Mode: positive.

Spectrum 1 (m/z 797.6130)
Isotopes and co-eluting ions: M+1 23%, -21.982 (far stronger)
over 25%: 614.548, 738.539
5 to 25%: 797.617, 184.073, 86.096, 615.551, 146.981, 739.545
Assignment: Likely formula C43H87N2O7P ([M+Na]+, ion C43H87N2NaO7P+). It comes off at 14.3 min. Collision energy 30.
Peaks:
m/z 797.617 precursor
m/z 738.539 C40H78NNaO7P+ (loss of C3H9N)
m/z 146.981 C2H5NaO4P+
m/z 86.096 C5H12N+

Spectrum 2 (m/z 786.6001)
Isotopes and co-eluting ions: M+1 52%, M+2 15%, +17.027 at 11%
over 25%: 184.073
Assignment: phosphatidylcholine; PC 36:2; C44H84NO8P; [M+H]+. Sum composition; the individual chains are not resolved. It comes off at 14.3 min. Collision energy 30.
Peaks:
m/z 184.073 C5H15NO4P+

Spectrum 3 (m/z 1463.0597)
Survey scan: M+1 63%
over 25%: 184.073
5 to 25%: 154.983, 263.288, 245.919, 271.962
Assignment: No annotation. It comes off at 14.2 min. Collision energy 30.

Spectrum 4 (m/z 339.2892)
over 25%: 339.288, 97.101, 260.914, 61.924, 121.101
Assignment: Ion formula C21H39O3+; adduct and structure open. Possibly formed in the source. It comes off at 14.2 min. Collision energy 30.
Peaks:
m/z 339.288 precursor
m/z 121.101 C9H13+
m/z 97.101 C7H13+

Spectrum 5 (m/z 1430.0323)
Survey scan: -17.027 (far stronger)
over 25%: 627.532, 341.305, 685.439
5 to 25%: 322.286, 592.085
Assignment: Unassigned. It comes off at 14.2 min. Collision energy 30.

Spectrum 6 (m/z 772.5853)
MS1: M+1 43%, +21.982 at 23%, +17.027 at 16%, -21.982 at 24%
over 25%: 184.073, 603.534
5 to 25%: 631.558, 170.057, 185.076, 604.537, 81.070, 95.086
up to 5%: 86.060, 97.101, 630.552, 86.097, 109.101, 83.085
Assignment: Ion formula C43H83NO8P+; adduct and structure open. Likely class: Glycerophospholipids. It comes off at 14.3 min. Collision energy 30.
Peaks:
m/z 603.534 C39H71O4+ (loss of C4H12NO4P)
m/z 184.073 C5H15NO4P+
m/z 170.057 C4H13NO4P+
m/z 97.101 C7H13+
m/z 95.086 C7H11+
m/z 86.060 C4H8NO+
m/z 81.070 C6H9+

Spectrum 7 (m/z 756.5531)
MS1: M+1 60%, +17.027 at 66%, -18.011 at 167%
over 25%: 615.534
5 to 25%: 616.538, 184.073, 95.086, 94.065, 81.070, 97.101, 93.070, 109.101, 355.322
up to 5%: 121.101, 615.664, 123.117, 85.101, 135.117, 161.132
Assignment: Ion formula C42H79NO8P+; adduct and structure open. Likely class: Glycerophospholipids. It comes off at 14.2 min. Collision energy 30.
Peaks:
m/z 615.534 C40H71O4+ (loss of C2H8NO4P)
m/z 184.073 C5H15NO4P+
m/z 123.117 C9H15+
m/z 121.101 C9H13+
m/z 109.101 C8H13+
m/z 97.101 C7H13+
m/z 95.086 C7H11+
m/z 94.065 C6H8N+
m/z 93.070 C7H9+
m/z 81.070 C6H9+

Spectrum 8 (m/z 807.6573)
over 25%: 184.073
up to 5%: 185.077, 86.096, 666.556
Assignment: Ion formula C44H92N2O8P+; adduct and structure open. Likely class: Glycerophospholipids. It comes off at 14.2 min. Collision energy 30.
Peaks:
m/z 184.073 C5H15NO4P+

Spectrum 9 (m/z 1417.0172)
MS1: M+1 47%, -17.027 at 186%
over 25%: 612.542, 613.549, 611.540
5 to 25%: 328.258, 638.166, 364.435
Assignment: No confident match or formula. It comes off at 14.2 min. Collision energy 30.

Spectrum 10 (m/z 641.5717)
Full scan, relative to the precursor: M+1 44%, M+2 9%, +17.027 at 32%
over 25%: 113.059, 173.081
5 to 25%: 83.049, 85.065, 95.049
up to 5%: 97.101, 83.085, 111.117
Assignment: Tentative composition C39H77O6+. It comes off at 14.3 min. Collision energy 30.
Peaks:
m/z 173.081 C8H13O4+
m/z 113.059 C6H9O2+
m/z 97.101 C7H13+
m/z 95.049 C6H7O+
m/z 85.065 C5H9O+
m/z 83.049 C5H7O+

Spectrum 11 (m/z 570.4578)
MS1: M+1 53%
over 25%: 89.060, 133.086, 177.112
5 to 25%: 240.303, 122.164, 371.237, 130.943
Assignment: Likely formula C29H60O9 ([M+NH4]+, ion C29H64NO9+). Likely class: Organooxygen compounds. It comes off at 14.3 min. Collision energy 30.
Peaks:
m/z 177.112 C8H17O4+
m/z 133.086 C6H13O3+
m/z 89.060 C4H9O2+
Chance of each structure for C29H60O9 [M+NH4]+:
26% CCCCCCCCCCCC(C)OCCOCCOCCOCCOCCOCCOCCOCCO
14% CCCCCCCCCCCCCOCCOCCOCCOCCOCCOCCOCCOCCO
4% CCCCCCCCCCC(CC)OCCOCCOCCOCCOCCOCCOCCOCCO (in silico)
3% CCCCCCC(CCCCCC)OCCOCCOCCOCCOCCOCCOCCOCCO (in silico)
53% none of these

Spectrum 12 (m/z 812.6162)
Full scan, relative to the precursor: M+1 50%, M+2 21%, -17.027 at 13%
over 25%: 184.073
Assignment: Lipid PC 38:3 (C46H86NO8P, [M+H]+); chains and positions are not fixed. It comes off at 14.2 min. Collision energy 30.
Peaks:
m/z 184.073 C5H15NO4P+

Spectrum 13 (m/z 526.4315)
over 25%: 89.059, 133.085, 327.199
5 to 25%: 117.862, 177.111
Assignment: Likely formula C27H56O8 ([M+NH4]+, ion C27H60NO8+). Likely class: Organooxygen compounds. It comes off at 14.2 min. Collision energy 30.
Chance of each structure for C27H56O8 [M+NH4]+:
19% CCCCCCCCCCCCCOCCOCCOCCOCCOCCOCCOCCO
10% CCCCCCCCCCCC(C)OCCOCCOCCOCCOCCOCCOCCO (in silico)
71% none of these

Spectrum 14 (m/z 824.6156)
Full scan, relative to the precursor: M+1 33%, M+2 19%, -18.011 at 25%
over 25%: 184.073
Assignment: Likely formula C47H86NO8P ([M+H]+, ion C47H87NO8P+). Likely class: Glycerophospholipids. It comes off at 14.2 min. Collision energy 30.
Peaks:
m/z 184.073 C5H15NO4P+

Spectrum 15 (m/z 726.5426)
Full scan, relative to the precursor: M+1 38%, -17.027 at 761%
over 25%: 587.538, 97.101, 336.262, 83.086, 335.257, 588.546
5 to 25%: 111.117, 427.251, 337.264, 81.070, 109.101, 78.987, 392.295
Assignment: Likely formula C41H76NO7P ([M+H]+, ion C41H77NO7P+). It comes off at 14.2 min. Collision energy 30.
Peaks:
m/z 587.538 C39H71O3+ (loss of C2H6NO4P)
m/z 392.295 C27H38NO+
m/z 335.257 C21H35O3+
m/z 111.117 C8H15+
m/z 109.101 C8H13+
m/z 97.101 C7H13+
m/z 83.086 C6H11+
m/z 81.070 C6H9+

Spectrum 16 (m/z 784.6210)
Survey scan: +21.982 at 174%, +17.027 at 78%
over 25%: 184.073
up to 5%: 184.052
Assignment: Ion formula C45H87NO7P+; adduct and structure open. Likely class: Glycerophospholipids. It comes off at 14.2 min. Collision energy 30.
Peaks:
m/z 184.073 C5H15NO4P+

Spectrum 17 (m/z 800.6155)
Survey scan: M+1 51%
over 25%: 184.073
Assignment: Likely formula C45H86NO8P ([M+H]+, ion C45H87NO8P+). Likely class: Glycerophospholipids. It comes off at 14.3 min. Collision energy 30.
Peaks:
m/z 184.073 C5H15NO4P+

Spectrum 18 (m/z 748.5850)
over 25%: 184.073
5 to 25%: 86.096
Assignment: Level 3: PC 33:0 | C41H82NO8P | [M+H]+. It comes off at 14.2 min. Collision energy 30.
Peaks:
m/z 184.073 C5H15NO4P+
m/z 86.096 C5H12N+

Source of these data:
Organism or sample type: Caenorhabditis elegans
Mass spectrometer: Thermo Orbitrap ID-X Tribrid
Genotype: wild type
Material: whole worms (day 1 adults)
Medium: NGM plates with OP50, 51 mM NaCl
Method: positive mode lipidomics, C18
Time: day 1 adult
Sample metadata: sample source: C.Elegans tissue
Study: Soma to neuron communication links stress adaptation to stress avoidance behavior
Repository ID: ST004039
